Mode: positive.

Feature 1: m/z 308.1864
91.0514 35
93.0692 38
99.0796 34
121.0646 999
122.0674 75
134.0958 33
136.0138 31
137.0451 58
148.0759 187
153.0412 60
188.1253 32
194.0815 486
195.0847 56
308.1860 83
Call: C17H26NO4+; most likely C17H25NO4 as [M+H]+. No structure assigned. Likely class: Carboxylic acids and derivatives. Estimated probability 0.97. Retention 181 s.
Ranked candidates for C17H25NO4 [M+H]+: 17% CCCCCC(=O)CC(NCCc1ccc(O)cc1)C(=O)O (in silico); 83% something else
Annotated peaks: m/z 308.1860 C17H26NO4+ precursor; m/z 194.0815 C10H12NO3+; m/z 148.0759 C9H10NO+; m/z 121.0646 C8H9O+

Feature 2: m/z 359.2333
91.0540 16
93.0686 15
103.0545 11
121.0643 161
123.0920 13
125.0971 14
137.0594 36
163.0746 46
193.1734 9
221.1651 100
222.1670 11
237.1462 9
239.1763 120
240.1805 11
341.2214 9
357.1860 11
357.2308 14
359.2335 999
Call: Ion formula C21H31N2O3+; adduct and structure open. Estimated probability 0.93. Retention 183 s.
Annotated peaks: m/z 341.2214 C21H29N2O2+ (loss of H2O); m/z 239.1763 C13H23N2O2+; m/z 221.1651 C13H21N2O+; m/z 163.0746 C10H11O2+; m/z 137.0594 C8H9O2+; m/z 125.0971 C8H13O+; m/z 123.0920 C7H11N2+; m/z 121.0643 C8H9O+; m/z 103.0545 C8H7+; m/z 91.0540 C7H7+

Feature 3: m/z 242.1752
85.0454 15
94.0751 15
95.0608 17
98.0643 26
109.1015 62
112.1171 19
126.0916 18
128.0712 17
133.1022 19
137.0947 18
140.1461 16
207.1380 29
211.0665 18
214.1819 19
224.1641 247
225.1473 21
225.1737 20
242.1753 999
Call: Ion formula C13H24NO3+; adduct and structure open. Estimated probability 0.98. Retention 200 s.
Annotated peaks: m/z 242.1753 C13H24NO3+ precursor; m/z 224.1641 C13H22NO2+ (loss of H2O); m/z 207.1380 C13H19O2+ (loss of H2O + NH3); m/z 128.0712 C6H10NO2+; m/z 126.0916 C7H12NO+; m/z 109.1015 C8H13+

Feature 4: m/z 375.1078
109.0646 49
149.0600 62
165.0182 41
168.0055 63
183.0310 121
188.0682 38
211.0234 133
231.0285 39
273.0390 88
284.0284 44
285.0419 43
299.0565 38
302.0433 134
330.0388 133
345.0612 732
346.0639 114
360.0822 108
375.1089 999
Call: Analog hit: 3'-Demethylnobiletin | COc1ccc(-c2cc(=O)c3c(OC)c(OC)c(OC)c(OC)c3o2)cc1O | [M+H]+ | delta -14.0157 | -CH2. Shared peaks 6, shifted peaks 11. Likely C19H18O8, observed as [M+H]+. Treat the relationship as a lead only. Retention 202 s.
Annotated peaks: m/z 375.1089 C19H19O8+ precursor; m/z 345.0612 C17H13O8+ (loss of C2H6); m/z 302.0433 C15H10O7+•; m/z 273.0390 C14H9O6+; m/z 231.0285 C12H7O5+; m/z 211.0234 C9H7O6+; m/z 165.0182 C8H5O4+; m/z 149.0600 C9H9O2+

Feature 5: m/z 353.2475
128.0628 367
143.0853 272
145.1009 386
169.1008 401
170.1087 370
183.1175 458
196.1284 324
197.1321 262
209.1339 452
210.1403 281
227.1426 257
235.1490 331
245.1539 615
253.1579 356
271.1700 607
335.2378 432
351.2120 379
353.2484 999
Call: Ion formula C24H33O2+; adduct and structure open. Estimated probability 1.00. Retention 222 s.
Annotated peaks: m/z 353.2484 C24H33O2+ precursor; m/z 335.2378 C24H31O+ (loss of H2O); m/z 271.1700 C18H23O2+ (loss of C6H10); m/z 253.1579 C18H21O+; m/z 245.1539 C16H21O2+; m/z 235.1490 C18H19+; m/z 227.1426 C16H19O+; m/z 210.1403 C16H18+•; m/z 197.1321 C15H17+; m/z 183.1175 C14H15+; m/z 170.1087 C13H14+•; m/z 169.1008 C13H13+; m/z 145.1009 C11H13+; m/z 143.0853 C11H11+; m/z 128.0628 C10H8+•

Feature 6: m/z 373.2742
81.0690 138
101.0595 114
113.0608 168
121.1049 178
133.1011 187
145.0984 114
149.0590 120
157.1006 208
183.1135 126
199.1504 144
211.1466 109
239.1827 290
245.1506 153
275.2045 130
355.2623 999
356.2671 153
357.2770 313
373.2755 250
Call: Ion formula C24H37O3+; adduct and structure open. Estimated probability 0.99. Retention 240 s.
Annotated peaks: m/z 373.2755 C24H37O3+ precursor; m/z 355.2623 C24H35O2+ (loss of H2O); m/z 157.1006 C12H13+; m/z 149.0590 C9H9O2+; m/z 133.1011 C10H13+; m/z 101.0595 C5H9O2+; m/z 81.0690 C6H9+

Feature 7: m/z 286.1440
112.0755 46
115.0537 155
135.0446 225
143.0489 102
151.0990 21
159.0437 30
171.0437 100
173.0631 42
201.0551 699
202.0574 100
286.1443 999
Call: [M+H]+, C17H19NO3, O=C(C=CC=Cc1ccc2c(c1)OCO2)N1CCCCC1, Piperine [level 2] Isomers are not excluded. Retention 257 s.
Annotated peaks: m/z 286.1443 C17H20NO3+ precursor; m/z 201.0551 C12H9O3+ from *C(=O)C=CC=Cc1ccc2c(c1)OCO2; m/z 171.0437 C11H7O2+; m/z 159.0437 C10H7O2+; m/z 143.0489 C10H7O+; m/z 135.0446 C8H7O2+; m/z 115.0537 C9H7+; m/z 112.0755 C6H10NO+ from *C(=O)N1CCCCC1

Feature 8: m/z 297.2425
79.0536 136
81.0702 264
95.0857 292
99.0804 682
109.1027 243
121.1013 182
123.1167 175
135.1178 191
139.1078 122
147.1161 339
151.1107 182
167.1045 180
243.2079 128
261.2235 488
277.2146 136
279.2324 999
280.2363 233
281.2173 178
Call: Ion formula C18H33O3+; adduct and structure open. Estimated probability 1.00. Retention 277 s.
Annotated peaks: m/z 279.2324 C18H31O2+ (loss of H2O); m/z 147.1161 C11H15+; m/z 135.1178 C10H15+; m/z 123.1167 C9H15+; m/z 121.1013 C9H13+; m/z 99.0804 C6H11O+; m/z 95.0857 C7H11+; m/z 81.0702 C6H9+; m/z 79.0536 C6H7+

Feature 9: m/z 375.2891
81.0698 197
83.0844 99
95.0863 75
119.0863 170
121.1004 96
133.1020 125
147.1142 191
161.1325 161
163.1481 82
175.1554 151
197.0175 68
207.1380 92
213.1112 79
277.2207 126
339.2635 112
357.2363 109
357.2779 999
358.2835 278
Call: Ion formula C24H39O3+; adduct and structure open. Likely class: Steroids and steroid derivatives. Estimated probability 0.99. Retention 278 s.
Annotated peaks: m/z 357.2779 C24H37O2+ (loss of H2O); m/z 207.1380 C13H19O2+; m/z 163.1481 C12H19+; m/z 161.1325 C12H17+; m/z 133.1020 C10H13+; m/z 121.1004 C9H13+; m/z 119.0863 C9H11+; m/z 95.0863 C7H11+; m/z 81.0698 C6H9+

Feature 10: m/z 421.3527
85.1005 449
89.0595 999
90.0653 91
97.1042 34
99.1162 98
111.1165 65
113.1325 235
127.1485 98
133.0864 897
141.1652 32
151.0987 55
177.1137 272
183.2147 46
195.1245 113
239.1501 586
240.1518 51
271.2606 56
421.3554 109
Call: C23H49O6+; most likely C23H48O6 as [M+H]+. No structure assigned. Likely class: Organooxygen compounds. Estimated probability 0.95. Retention 370 s.
Ranked candidates for C23H48O6 [M+H]+: 46% 2-[2-[2-[2-(2-tridecoxyethoxy)ethoxy]ethoxy]ethoxy]ethanol, CCCCCCCCCCCCCOCCOCCOCCOCCOCCO; 4% CC(C)CC(C)CC(C)CC(C)COCCOCCOCCOCCOCCO; 3% CC(C)CC(C)CCCC(C)CCOCCOCCOCCOCCOCCO; 47% something else
Annotated peaks: m/z 421.3554 C23H49O6+ precursor; m/z 127.1485 C9H19+; m/z 113.1325 C8H17+; m/z 111.1165 C8H15+; m/z 99.1162 C7H15+; m/z 85.1005 C6H13+

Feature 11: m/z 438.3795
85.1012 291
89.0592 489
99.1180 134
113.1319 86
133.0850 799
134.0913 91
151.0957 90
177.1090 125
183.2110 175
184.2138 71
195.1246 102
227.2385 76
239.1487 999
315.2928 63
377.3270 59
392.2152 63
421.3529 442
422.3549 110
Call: C23H52NO6+; most likely C23H48O6 as [M+NH4]+. No structure assigned. Likely class: Organooxygen compounds. Estimated probability 0.95. Retention 379 s.
Ranked candidates for C23H48O6 [M+NH4]+: 30% 2-[2-[2-[2-(2-tridecoxyethoxy)ethoxy]ethoxy]ethoxy]ethanol, CCCCCCCCCCCCCOCCOCCOCCOCCOCCO; 70% something else
Annotated peaks: m/z 421.3529 C23H49O6+ (loss of NH3); m/z 377.3270 C21H45O5+ (loss of C2H7NO); m/z 239.1487 C10H23O6+; m/z 183.2110 C13H27+; m/z 151.0957 C6H15O4+; m/z 113.1319 C8H17+; m/z 85.1012 C6H13+

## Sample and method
Sample origin: Homo sapiens
Instrument: maXis
Study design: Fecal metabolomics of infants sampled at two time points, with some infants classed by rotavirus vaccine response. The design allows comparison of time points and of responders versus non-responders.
Material: stool
Recent antibiotic use: <1 month
Extract: ethanol extraction
Data set: CMI - UVA Fecal Metabolomics 10.11.2018
Tags: CMI, GNPS, Fecal, Metabolomics
